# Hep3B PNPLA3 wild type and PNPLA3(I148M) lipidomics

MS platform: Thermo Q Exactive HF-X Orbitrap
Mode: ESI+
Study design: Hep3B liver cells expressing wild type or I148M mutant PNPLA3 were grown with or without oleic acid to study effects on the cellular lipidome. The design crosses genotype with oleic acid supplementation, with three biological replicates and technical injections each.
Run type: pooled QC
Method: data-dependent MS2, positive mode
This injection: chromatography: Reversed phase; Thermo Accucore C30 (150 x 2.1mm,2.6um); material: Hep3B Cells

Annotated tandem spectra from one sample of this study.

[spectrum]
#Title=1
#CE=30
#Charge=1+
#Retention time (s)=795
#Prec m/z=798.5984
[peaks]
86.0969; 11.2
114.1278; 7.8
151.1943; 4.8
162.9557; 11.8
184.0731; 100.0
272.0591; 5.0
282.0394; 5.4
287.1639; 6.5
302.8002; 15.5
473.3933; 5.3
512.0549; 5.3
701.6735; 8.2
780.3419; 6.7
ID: The ion is C45H85NO8P+.
Peak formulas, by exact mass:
  m/z 287.1639 C18H23O3+
  m/z 184.0731 C5H15NO4P+
  m/z 114.1278 C7H16N+
  m/z 86.0969 C5H12N+

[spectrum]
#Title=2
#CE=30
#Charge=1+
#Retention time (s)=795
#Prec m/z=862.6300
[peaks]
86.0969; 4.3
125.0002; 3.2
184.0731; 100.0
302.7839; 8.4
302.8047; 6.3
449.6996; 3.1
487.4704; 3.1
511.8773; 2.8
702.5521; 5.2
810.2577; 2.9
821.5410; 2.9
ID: Level 3: PC 42:6 | C50H88NO8P | [M+H]+.
Peak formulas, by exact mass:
  m/z 184.0731 C5H15NO4P+
  m/z 86.0969 C5H12N+

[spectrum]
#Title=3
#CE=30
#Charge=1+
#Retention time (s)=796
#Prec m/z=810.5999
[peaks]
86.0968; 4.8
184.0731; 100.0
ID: PC 38:4, C46H84NO8P, [M+H]+; phosphatidylcholine by its class-specific fragments.
Peak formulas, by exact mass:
  m/z 184.0731 C5H15NO4P+
  m/z 86.0968 C5H12N+

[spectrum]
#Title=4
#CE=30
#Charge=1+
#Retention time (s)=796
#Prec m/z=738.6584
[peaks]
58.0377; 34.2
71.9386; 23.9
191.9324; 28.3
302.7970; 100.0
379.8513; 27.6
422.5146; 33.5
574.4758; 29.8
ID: Not annotated.

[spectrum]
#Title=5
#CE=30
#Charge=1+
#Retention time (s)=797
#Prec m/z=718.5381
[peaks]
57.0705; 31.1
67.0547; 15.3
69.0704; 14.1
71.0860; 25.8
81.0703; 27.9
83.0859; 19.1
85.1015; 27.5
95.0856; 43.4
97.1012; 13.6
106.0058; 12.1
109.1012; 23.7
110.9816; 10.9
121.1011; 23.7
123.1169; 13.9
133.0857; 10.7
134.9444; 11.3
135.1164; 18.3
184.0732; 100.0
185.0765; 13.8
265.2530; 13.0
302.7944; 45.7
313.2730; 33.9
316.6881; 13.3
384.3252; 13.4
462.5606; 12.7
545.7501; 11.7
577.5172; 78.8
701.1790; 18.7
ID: The ion is C39H77NO8P+. Likely class: Glycerophospholipids.
Peak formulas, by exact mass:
  m/z 265.2530 C18H33O+
  m/z 184.0732 C5H15NO4P+
  m/z 135.1164 C10H15+
  m/z 123.1169 C9H15+
  m/z 121.1011 C9H13+
  m/z 109.1012 C8H13+
  m/z 97.1012 C7H13+
  m/z 95.0856 C7H11+
  m/z 85.1015 C6H13+
  m/z 83.0859 C6H11+
  m/z 81.0703 C6H9+
  m/z 71.0860 C5H11+
  m/z 69.0704 C5H9+
  m/z 67.0547 C5H7+
  m/z 57.0705 C4H9+

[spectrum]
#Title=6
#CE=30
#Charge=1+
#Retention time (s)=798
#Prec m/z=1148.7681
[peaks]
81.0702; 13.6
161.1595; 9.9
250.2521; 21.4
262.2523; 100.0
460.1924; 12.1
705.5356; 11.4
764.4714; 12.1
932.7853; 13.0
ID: Unknown.

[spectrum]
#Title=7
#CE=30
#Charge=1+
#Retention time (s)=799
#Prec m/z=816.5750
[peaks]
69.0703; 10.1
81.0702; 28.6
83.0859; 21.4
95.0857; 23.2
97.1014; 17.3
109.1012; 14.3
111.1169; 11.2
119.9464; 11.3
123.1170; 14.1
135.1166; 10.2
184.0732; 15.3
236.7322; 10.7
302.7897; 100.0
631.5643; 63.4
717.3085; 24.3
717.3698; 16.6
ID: Level 3: PS 38:2 | C44H82NO10P | [M+H]+. Sum composition; the individual chains are not resolved.
Peak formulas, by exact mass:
  m/z 135.1166 C10H15+
  m/z 123.1170 C9H15+
  m/z 111.1169 C8H15+
  m/z 109.1012 C8H13+
  m/z 97.1014 C7H13+
  m/z 95.0857 C7H11+
  m/z 83.0859 C6H11+
  m/z 81.0702 C6H9+
  m/z 69.0703 C5H9+

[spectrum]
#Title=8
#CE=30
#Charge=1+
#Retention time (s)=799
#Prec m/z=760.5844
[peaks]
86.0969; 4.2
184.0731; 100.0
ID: Likely formula C42H82NO8P ([M+H]+, ion C42H83NO8P+). Likely class: Glycerophospholipids.
Peak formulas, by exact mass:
  m/z 184.0731 C5H15NO4P+
  m/z 86.0969 C5H12N+

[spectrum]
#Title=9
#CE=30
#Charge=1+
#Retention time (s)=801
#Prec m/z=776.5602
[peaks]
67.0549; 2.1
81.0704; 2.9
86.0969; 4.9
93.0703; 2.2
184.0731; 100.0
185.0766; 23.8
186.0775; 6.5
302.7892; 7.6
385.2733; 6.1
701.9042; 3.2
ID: The ion is C45H79NO7P+.
Peak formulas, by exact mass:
  m/z 385.2733 C18H42O6P+
  m/z 184.0731 C5H15NO4P+
  m/z 86.0969 C5H12N+

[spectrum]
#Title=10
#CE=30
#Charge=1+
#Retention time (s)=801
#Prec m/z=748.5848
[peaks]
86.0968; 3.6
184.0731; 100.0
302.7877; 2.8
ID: Fragments are those of a phosphatidylcholine. Mass fits PC 33:0, C41H82NO8P, as [M+H]+.
Peak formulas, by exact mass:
  m/z 184.0731 C5H15NO4P+

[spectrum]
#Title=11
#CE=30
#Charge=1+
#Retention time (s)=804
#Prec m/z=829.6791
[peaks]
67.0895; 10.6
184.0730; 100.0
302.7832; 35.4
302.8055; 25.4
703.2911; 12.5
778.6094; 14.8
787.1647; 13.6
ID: Unassigned.

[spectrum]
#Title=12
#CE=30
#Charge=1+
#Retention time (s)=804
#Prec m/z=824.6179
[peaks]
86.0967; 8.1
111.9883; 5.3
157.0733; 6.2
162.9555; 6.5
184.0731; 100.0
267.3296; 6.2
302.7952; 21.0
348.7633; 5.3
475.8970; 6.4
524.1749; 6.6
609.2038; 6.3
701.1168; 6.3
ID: Formula only (level 4): ion C47H87NO8P+; adduct uncertain.
Peak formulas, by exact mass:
  m/z 184.0731 C5H15NO4P+
  m/z 86.0967 C5H12N+

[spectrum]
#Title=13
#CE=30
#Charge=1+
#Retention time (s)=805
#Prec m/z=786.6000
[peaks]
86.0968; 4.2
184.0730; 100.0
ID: The ion is C44H85NO8P+.
Peak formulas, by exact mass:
  m/z 184.0730 C5H15NO4P+
  m/z 86.0968 C5H12N+

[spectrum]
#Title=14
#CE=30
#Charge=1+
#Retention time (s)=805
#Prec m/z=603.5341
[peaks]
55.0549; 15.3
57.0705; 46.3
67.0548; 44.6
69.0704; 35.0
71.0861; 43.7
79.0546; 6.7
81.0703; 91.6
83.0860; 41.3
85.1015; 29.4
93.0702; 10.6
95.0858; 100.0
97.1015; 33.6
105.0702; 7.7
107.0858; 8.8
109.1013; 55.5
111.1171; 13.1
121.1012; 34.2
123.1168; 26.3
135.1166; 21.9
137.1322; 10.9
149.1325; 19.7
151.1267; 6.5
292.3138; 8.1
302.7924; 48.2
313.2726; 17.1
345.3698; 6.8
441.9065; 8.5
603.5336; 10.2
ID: Likely formula C39H72O5 ([M+H-H2O]+, ion C39H71O4+).
Peak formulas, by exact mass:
  m/z 603.5336 C39H71O4+ precursor
  m/z 149.1325 C11H17+
  m/z 137.1322 C10H17+
  m/z 135.1166 C10H15+
  m/z 123.1168 C9H15+
  m/z 121.1012 C9H13+
  m/z 111.1171 C8H15+
  m/z 109.1013 C8H13+
  m/z 107.0858 C8H11+
  m/z 105.0702 C8H9+
  m/z 97.1015 C7H13+
  m/z 95.0858 C7H11+
  m/z 93.0702 C7H9+
  m/z 85.1015 C6H13+
  m/z 83.0860 C6H11+
  m/z 81.0703 C6H9+
  m/z 79.0546 C6H7+
  m/z 71.0861 C5H11+
  m/z 69.0704 C5H9+
  m/z 67.0548 C5H7+
  m/z 57.0705 C4H9+
  m/z 55.0549 C4H7+

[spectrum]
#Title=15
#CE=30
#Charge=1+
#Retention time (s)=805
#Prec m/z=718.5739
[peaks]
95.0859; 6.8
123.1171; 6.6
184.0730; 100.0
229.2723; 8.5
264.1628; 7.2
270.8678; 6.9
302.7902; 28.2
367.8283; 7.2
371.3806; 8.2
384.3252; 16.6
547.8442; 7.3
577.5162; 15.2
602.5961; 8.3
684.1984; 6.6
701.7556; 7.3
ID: Lipid PC O-32:1 (C40H80NO7P, [M+H]+); chains and positions are not fixed.
Peak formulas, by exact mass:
  m/z 184.0730 C5H15NO4P+
  m/z 123.1171 C9H15+
  m/z 95.0859 C7H11+

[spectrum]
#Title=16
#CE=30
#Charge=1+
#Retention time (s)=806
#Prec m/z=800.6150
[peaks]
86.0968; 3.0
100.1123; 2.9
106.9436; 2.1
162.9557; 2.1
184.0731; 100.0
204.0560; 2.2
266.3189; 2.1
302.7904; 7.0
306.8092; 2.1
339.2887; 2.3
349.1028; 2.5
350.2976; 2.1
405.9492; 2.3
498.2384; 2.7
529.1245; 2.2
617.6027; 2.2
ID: The ion is C45H87NO8P+.
Peak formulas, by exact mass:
  m/z 184.0731 C5H15NO4P+

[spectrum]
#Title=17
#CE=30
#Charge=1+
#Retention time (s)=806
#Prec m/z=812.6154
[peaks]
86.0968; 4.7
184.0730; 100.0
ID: Lipid PC 38:3 (C46H86NO8P, [M+H]+); chains and positions are not fixed.
Peak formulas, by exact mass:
  m/z 184.0730 C5H15NO4P+
  m/z 86.0968 C5H12N+

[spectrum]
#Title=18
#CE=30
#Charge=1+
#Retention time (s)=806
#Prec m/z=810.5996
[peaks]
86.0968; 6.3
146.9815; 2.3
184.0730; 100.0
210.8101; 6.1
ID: Likely formula C46H84NO8P ([M+H]+, ion C46H85NO8P+).
Peak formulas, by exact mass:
  m/z 184.0730 C5H15NO4P+
  m/z 86.0968 C5H12N+

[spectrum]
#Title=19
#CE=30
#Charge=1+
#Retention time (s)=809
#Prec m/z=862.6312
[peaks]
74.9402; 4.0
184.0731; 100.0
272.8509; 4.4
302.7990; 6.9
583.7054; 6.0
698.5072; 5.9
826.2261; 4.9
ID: PC 42:6, C50H88NO8P, [M+H]+; phosphatidylcholine by its class-specific fragments. Sum composition; the individual chains are not resolved.
Peak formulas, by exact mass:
  m/z 184.0731 C5H15NO4P+

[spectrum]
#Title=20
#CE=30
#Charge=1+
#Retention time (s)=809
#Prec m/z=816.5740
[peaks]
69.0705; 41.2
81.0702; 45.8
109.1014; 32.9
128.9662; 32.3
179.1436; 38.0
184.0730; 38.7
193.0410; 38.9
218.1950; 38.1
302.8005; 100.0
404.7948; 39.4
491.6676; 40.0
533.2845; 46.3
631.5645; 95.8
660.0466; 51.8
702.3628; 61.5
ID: PS 38:2, C44H82NO10P, [M+H]+; phosphatidylserine by its class-specific fragments.
Peak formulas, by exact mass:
  m/z 179.1436 C12H19O+
  m/z 109.1014 C8H13+
  m/z 81.0702 C6H9+
  m/z 69.0705 C5H9+
